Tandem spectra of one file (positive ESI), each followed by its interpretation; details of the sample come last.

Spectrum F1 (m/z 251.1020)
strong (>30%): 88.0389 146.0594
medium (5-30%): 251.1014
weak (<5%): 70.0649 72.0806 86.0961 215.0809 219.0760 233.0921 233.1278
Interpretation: Likely formula C12H14N2O4 ([M+H]+, ion C12H15N2O4+). Retention 3.3 min.
Structure candidates for C12H14N2O4 [M+H]+, most likely first: 0.10 COC(=O)C(N)CC1(O)C(=O)Nc2ccccc21 (in silico) | 0.90 something else
Assigned peaks: 88.0389 C3H6NO2+ | 146.0594 C9H8NO+ | 251.1014 precursor

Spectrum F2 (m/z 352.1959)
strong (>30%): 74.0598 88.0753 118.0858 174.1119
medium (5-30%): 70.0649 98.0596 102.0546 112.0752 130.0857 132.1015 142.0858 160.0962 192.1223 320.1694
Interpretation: Ion formula C15H30NO8+; adduct and structure open. Retention 2.9 min.
Assigned peaks: 70.0649 C4H8N+ | 74.0598 C3H8NO+ | 88.0753 C4H10NO+ | 98.0596 C5H8NO+ | 102.0546 C4H8NO2+ | 112.0752 C6H10NO+ | 118.0858 C5H12NO2+ | 130.0857 C6H12NO2+ | 132.1015 C6H14NO2+ | 142.0858 C7H12NO2+ | 160.0962 C7H14NO3+ | 174.1119 C8H16NO3+ | 192.1223 C8H18NO4+ | 320.1694 C14H26NO7+ (CH4O lost)

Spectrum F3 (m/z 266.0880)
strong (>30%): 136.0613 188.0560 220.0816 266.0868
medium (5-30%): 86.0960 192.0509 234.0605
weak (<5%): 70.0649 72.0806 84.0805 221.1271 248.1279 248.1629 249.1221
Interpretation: Likely formula C10H11N5O4 ([M+H]+, ion C10H12N5O4+). Class: Carboxylic acids and derivatives. Retention 3.0 min.
Structure candidates for C10H11N5O4 [M+H]+, most likely first: 0.10 COC(=O)CC(Nc1ncnc2nc[nH]c12)C(=O)O (in silico) | 0.04 2-(7H-purin-6-ylamino)pentanedioic acid, O=C(O)CCC(Nc1ncnc2nc[nH]c12)C(=O)O | 0.86 something else
Assigned peaks: 70.0649 C4H8N+ | 136.0613 C5H6N5+ | 188.0560 C8H6N5O+ (C2H6O3 lost) | 192.0509 C7H6N5O2+ (C3H6O2 lost) | 220.0816 C9H10N5O2+ (CH2O2 lost) | 234.0605 C9H8N5O3+ (CH4O lost) | 266.0868 precursor

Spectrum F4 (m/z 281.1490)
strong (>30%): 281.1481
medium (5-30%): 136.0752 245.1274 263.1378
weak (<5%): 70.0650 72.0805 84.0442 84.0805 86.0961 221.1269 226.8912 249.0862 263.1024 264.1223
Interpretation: Ion formula C14H21N2O4+; adduct and structure open. Retention 3.1 min.
Assigned peaks: 70.0650 C4H8N+ | 72.0805 C4H10N+ | 84.0442 C4H6NO+ | 84.0805 C5H10N+ | 86.0961 C5H12N+ | 136.0752 C8H10NO+ | 221.1269 C12H17N2O2+ (C2H4O2 lost) | 245.1274 C14H17N2O2+ (2 H2O lost) | 263.1378 C14H19N2O3+ (H2O lost) | 264.1223 C14H18NO4+ (NH3 lost) | 281.1481 precursor

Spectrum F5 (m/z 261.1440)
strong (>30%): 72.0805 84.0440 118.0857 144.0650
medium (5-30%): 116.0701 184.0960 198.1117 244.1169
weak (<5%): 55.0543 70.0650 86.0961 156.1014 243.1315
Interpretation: Likely formula C11H20N2O5 ([M+H]+, ion C11H21N2O5+). Retention 3.1 min.
Structure candidates for C11H20N2O5 [M+H]+, most likely first: 0.12 COC(=O)C(N)CCC(=O)NC(C(=O)O)C(C)C (in silico) | 0.88 something else
Assigned peaks: 72.0805 C4H10N+ | 84.0440 C4H6NO+ | 116.0701 C5H10NO2+ | 118.0857 C5H12NO2+ | 144.0650 C6H10NO3+ | 184.0960 C9H14NO3+ (C2H7NO2 lost) | 198.1117 C10H16NO3+ (CH5NO2 lost) | 244.1169 C11H18NO5+ (NH3 lost)

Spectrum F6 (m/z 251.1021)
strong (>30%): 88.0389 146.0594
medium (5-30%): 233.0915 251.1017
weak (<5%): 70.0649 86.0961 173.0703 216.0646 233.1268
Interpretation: Likely formula C12H14N2O4 ([M+H]+, ion C12H15N2O4+). Retention 3.1 min.
Structure candidates for C12H14N2O4 [M+H]+, most likely first: 0.10 COC(=O)C(N)CC1(O)C(=O)Nc2ccccc21 (in silico) | 0.90 something else
Assigned peaks: 88.0389 C3H6NO2+ | 146.0594 C9H8NO+ | 233.0915 C12H13N2O3+ (H2O lost) | 251.1017 precursor

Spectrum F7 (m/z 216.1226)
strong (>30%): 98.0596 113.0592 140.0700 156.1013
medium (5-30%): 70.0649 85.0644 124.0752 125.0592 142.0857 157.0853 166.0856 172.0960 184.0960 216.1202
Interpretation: Ion formula C10H18NO4+; adduct and structure open. Retention 3.2 min.
Assigned peaks: 70.0649 C4H8N+ | 85.0644 C5H9O+ | 98.0596 C5H8NO+ | 113.0592 C6H9O2+ | 124.0752 C7H10NO+ (C3H8O3 lost) | 125.0592 C7H9O2+ (C3H9NO2 lost) | 140.0700 C7H10NO2+ (C3H8O2 lost) | 142.0857 C7H12NO2+ (C3H6O2 lost) | 156.1013 C8H14NO2+ (C2H4O2 lost) | 157.0853 C8H13O3+ (C2H5NO lost) | 166.0856 C9H12NO2+ (CH6O2 lost) | 172.0960 C8H14NO3+ (C2H4O lost) | 184.0960 C9H14NO3+ (CH4O lost) | 216.1202 precursor

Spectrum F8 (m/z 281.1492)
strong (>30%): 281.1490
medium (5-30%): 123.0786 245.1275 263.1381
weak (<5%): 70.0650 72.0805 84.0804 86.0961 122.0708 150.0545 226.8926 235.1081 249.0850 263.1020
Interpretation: Ion formula C14H21N2O4+; adduct and structure open. Retention 3.0 min.
Assigned peaks: 70.0650 C4H8N+ | 72.0805 C4H10N+ | 84.0804 C5H10N+ | 86.0961 C5H12N+ | 150.0545 C8H8NO2+ | 245.1275 C14H17N2O2+ (2 H2O lost) | 263.1381 C14H19N2O3+ (H2O lost) | 281.1490 precursor

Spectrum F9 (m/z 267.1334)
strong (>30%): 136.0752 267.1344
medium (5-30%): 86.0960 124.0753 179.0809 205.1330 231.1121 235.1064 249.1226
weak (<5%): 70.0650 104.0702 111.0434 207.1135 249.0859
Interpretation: Likely formula C13H18N2O4 ([M+H]+, ion C13H19N2O4+). Retention 3.3 min.
Structure candidates for C13H18N2O4 [M+H]+, most likely first: 0.06 jenamidine B, CC(=CC(C)O)C1=CC(=O)N2CCCC(=O)C2(O)N1 | 0.06 Jenamidine C, CCC=C(CO)C1=CC(=O)N2CCCC(=O)C2(O)N1 | 0.03 2-(4-aminobutanoylamino)-3-(4-hydroxyphenyl)propanoic acid, NCCCC(=O)NC(Cc1ccc(O)cc1)C(=O)O | 0.85 something else
Assigned peaks: 70.0650 C4H8N+ | 86.0960 C5H12N+ | 104.0702 C4H10NO2+ | 111.0434 C6H7O2+ | 124.0753 C7H10NO+ | 136.0752 C8H10NO+ | 179.0809 C9H11N2O2+ (C4H8O2 lost) | 205.1330 C12H17N2O+ (CH2O3 lost) | 231.1121 C13H15N2O2+ (2 H2O lost) | 235.1064 C12H15N2O3+ (CH4O lost) | 249.1226 C13H17N2O3+ (H2O lost) | 267.1344 precursor

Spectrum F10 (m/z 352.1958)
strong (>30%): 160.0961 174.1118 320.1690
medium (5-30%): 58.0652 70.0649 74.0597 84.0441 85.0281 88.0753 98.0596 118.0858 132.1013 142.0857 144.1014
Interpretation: Likely formula C15H29NO8 ([M+H]+, ion C15H30NO8+). Class: Organooxygen compounds. Retention 3.1 min.
Assigned peaks: 58.0652 C3H8N+ | 70.0649 C4H8N+ | 74.0597 C3H8NO+ | 84.0441 C4H6NO+ | 85.0281 C4H5O2+ | 88.0753 C4H10NO+ | 98.0596 C5H8NO+ | 118.0858 C5H12NO2+ | 132.1013 C6H14NO2+ | 142.0857 C7H12NO2+ | 144.1014 C7H14NO2+ | 160.0961 C7H14NO3+ | 174.1118 C8H16NO3+ | 320.1690 C14H26NO7+ (CH4O lost)

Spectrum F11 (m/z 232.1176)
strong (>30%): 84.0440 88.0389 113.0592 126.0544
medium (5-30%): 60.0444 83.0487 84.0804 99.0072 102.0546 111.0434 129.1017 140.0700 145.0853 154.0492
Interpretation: Likely formula C10H17NO5 ([M+H]+, ion C10H18NO5+). Retention 2.9 min.
Assigned peaks: 60.0444 C2H6NO+ | 83.0487 C5H7O+ | 84.0440 C4H6NO+ | 84.0804 C5H10N+ | 88.0389 C3H6NO2+ | 99.0072 C4H3O3+ | 102.0546 C4H8NO2+ | 111.0434 C6H7O2+ | 113.0592 C6H9O2+ | 126.0544 C6H8NO2+ | 140.0700 C7H10NO2+ (C3H8O3 lost) | 145.0853 C7H13O3+ (C3H5NO2 lost) | 154.0492 C7H8NO3+ (C3H10O2 lost)

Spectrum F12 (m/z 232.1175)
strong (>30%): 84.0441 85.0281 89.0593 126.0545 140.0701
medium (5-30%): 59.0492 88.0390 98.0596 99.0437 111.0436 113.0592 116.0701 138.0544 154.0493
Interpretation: Ion formula C10H18NO5+; adduct and structure open. Retention 3.0 min.
Assigned peaks: 59.0492 C3H7O+ | 84.0441 C4H6NO+ | 85.0281 C4H5O2+ | 88.0390 C3H6NO2+ | 89.0593 C4H9O2+ | 98.0596 C5H8NO+ | 99.0437 C5H7O2+ | 111.0436 C6H7O2+ | 113.0592 C6H9O2+ | 116.0701 C5H10NO2+ | 126.0545 C6H8NO2+ | 138.0544 C7H8NO2+ (C3H10O3 lost) | 140.0701 C7H10NO2+ (C3H8O3 lost) | 154.0493 C7H8NO3+ (C3H10O2 lost)

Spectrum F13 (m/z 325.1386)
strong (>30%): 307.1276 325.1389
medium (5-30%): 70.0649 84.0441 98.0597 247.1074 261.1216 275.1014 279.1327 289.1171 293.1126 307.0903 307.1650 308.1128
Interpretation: Likely formula C15H20N2O6 ([M+H]+, ion C15H21N2O6+). Retention 3.2 min.
Assigned peaks: 70.0649 C4H8N+ | 84.0441 C4H6NO+ | 98.0597 C5H8NO+ | 247.1074 C13H15N2O3+ (C2H6O3 lost) | 261.1216 C14H17N2O3+ (CH2O2 + H2O lost) | 275.1014 C14H15N2O4+ (CH6O2 lost) | 279.1327 C14H19N2O4+ (CH2O2 lost) | 289.1171 C15H17N2O4+ (2 H2O lost) | 293.1126 C14H17N2O5+ (CH4O lost) | 307.1276 C15H19N2O5+ (H2O lost) | 325.1389 precursor

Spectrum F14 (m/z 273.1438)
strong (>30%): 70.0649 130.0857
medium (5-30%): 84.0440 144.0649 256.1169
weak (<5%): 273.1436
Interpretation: Likely formula C12H20N2O5 ([M+H]+, ion C12H21N2O5+). Retention 3.3 min.
Structure candidates for C12H20N2O5 [M+H]+, most likely first: 0.17 COC(=O)C(N)CCC(=O)N1CCCC1C(=O)OC (in silico) | 0.83 something else
Assigned peaks: 70.0649 C4H8N+ | 84.0440 C4H6NO+ | 130.0857 C6H12NO2+ | 144.0649 C6H10NO3+ | 256.1169 C12H18NO5+ (NH3 lost) | 273.1436 precursor

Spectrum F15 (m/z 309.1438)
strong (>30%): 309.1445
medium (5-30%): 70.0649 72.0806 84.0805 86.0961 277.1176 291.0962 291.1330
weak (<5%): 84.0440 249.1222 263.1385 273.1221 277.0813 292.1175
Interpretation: Ion formula C15H21N2O5+; adduct and structure open. Retention 3.2 min.
Assigned peaks: 70.0649 C4H8N+ | 72.0806 C4H10N+ | 84.0440 C4H6NO+ | 84.0805 C5H10N+ | 86.0961 C5H12N+ | 249.1222 C13H17N2O3+ (C2H4O2 lost) | 263.1385 C14H19N2O3+ (CH2O2 lost) | 273.1221 C15H17N2O3+ (2 H2O lost) | 277.1176 C14H17N2O4+ (CH4O lost) | 291.1330 C15H19N2O4+ (H2O lost) | 292.1175 C15H18NO5+ (NH3 lost) | 309.1445 precursor

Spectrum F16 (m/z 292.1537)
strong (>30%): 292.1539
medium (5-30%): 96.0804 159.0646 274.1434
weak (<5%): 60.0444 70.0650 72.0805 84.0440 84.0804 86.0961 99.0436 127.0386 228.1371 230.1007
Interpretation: Likely formula C16H21NO4 ([M+H]+, ion C16H22NO4+). Retention 3.1 min.
Structure candidates for C16H21NO4 [M+H]+, most likely first: 0.34 O=C1CC2CC3C(=O)C4(O)N5CCCC13C4(C2)C(O)CC5 | 0.04 O=C1C=C2C(O)(CCCN3CCC4=CCC(O)CC423)CO1 | 0.62 something else
Assigned peaks: 60.0444 C2H6NO+ | 70.0650 C4H8N+ | 72.0805 C4H10N+ | 84.0440 C4H6NO+ | 84.0804 C5H10N+ | 86.0961 C5H12N+ | 96.0804 C6H10N+ | 99.0436 C5H7O2+ | 127.0386 C6H7O3+ | 159.0646 C7H11O4+ | 228.1371 C15H18NO+ (CH2O2 + H2O lost) | 274.1434 C16H20NO3+ (H2O lost) | 292.1539 precursor

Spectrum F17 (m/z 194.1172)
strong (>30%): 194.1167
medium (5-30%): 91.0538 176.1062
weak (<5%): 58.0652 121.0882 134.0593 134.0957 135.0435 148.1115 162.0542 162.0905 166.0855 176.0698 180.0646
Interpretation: Ion formula C11H16NO2+; adduct and structure open. Retention 3.1 min.
Assigned peaks: 58.0652 C3H8N+ | 91.0538 C7H7+ | 121.0882 C8H11N+• | 134.0593 C8H8NO+ (C3H8O lost) | 134.0957 C9H12N+ (C2H4O2 lost) | 135.0435 C8H7O2+ (C3H9N lost) | 148.1115 C10H14N+ (CH2O2 lost) | 162.0905 C10H12NO+ (CH4O lost) | 166.0855 C9H12NO2+ (C2H4 lost) | 176.1062 C11H14NO+ (H2O lost) | 194.1167 precursor

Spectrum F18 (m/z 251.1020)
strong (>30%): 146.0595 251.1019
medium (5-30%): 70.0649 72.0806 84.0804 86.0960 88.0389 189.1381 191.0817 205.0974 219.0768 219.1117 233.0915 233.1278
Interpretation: Ion formula C12H15N2O4+; adduct and structure open. Retention 3.2 min.
Assigned peaks: 70.0649 C4H8N+ | 72.0806 C4H10N+ | 84.0804 C5H10N+ | 88.0389 C3H6NO2+ | 146.0595 C9H8NO+ | 191.0817 C10H11N2O2+ (C2H4O2 lost) | 233.0915 C12H13N2O3+ (H2O lost) | 251.1019 precursor

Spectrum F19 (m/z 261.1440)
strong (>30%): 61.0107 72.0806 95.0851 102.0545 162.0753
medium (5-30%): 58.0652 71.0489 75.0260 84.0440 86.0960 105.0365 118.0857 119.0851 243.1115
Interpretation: Likely formula C11H20N2O5 ([M+H]+, ion C11H21N2O5+). Class: Carboxylic acids and derivatives. Retention 3.3 min.
Assigned peaks: 58.0652 C3H8N+ | 71.0489 C4H7O+ | 72.0806 C4H10N+ | 84.0440 C4H6NO+ | 86.0960 C5H12N+ | 95.0851 C7H11+ | 102.0545 C4H8NO2+ | 118.0857 C5H12NO2+ | 119.0851 C9H11+ | 162.0753 C6H12NO4+ (C5H9NO lost)

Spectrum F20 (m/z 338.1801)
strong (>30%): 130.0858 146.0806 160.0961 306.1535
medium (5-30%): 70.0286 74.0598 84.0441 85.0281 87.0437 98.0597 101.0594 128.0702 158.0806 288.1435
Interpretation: Ion formula C14H28NO8+; adduct and structure open. Retention 3.0 min.
Assigned peaks: 70.0286 C3H4NO+ | 74.0598 C3H8NO+ | 84.0441 C4H6NO+ | 85.0281 C4H5O2+ | 87.0437 C4H7O2+ | 98.0597 C5H8NO+ | 101.0594 C5H9O2+ | 128.0702 C6H10NO2+ | 130.0858 C6H12NO2+ | 146.0806 C6H12NO3+ | 158.0806 C7H12NO3+ | 160.0961 C7H14NO3+ | 288.1435 C13H22NO6+ (CH6O2 lost) | 306.1535 C13H24NO7+ (CH4O lost)

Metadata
Source given for the study: environmental samples
Sample: method: laboratory 16; material: algae extract 45% in marine DOM; extract: PPL solid-phase extraction
Data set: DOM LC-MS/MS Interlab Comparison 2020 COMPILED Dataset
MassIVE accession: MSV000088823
